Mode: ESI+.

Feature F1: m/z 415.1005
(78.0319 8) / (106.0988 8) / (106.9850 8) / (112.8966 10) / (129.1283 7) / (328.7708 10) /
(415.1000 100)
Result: Unassigned. Collision energy 27.5.

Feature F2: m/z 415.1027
(133.0668 1) / (137.0253 3) / (151.0409 1) / (271.0604 2) / (327.1223 4) "C19H19O5+ (loss of C2O4)" / (342.0359 2) /
(343.0453 15) "C17H11O8+ (loss of C4H8O)" / (344.0524 5) / (357.0604 7) "C18H13O8+ (loss of C3H6O)" / (359.0762 14) "C18H15O8+ (loss of C3H4O)" / (383.0766 2) / (385.0556 65) "C19H13O9+ (loss of C2H6)" /
(386.0570 2) / (400.0791 11) "C20H16O9+•" / (415.1019 100) "C21H19O9+ precursor"
Result: Likely formula C21H18O9 ([M+H]+, ion C21H19O9+). Estimated probability 0.92. Collision energy 27.5.

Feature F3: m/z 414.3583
(55.0552 15) "C4H7+" / (57.0709 12) "C4H9+" / (67.0552 13) "C5H7+" / (69.0707 23) "C5H9+" / (71.0863 7) "C5H11+" / (76.0401 100) "C2H6NO2+" /
(79.0550 9) "C6H7+" / (81.0706 11) "C6H9+" / (83.0862 13) "C6H11+" / (93.0705 11) "C7H9+" / (95.0859 11) "C7H11+" / (97.0654 3) /
(97.1019 10) "C7H13+" / (107.0861 6) "C8H11+" / (109.1017 6) "C8H13+" / (119.0859 7) "C9H11+" / (121.1015 11) "C9H13+" / (135.1168 8) "C10H15+" /
(303.3046 7) "C22H39+" / (321.3149 5) "C22H41O+ (loss of C2H7NO3)" / (344.9772 6) / (396.3493 18)
Result: Ion formula C24H48NO4+; adduct and structure open. Class: Carboxylic acids and derivatives. Estimated probability 1.00. Collision energy 27.5.

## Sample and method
Study organism: Rhynchosia volubilis
MS platform: Q Exactive
Study: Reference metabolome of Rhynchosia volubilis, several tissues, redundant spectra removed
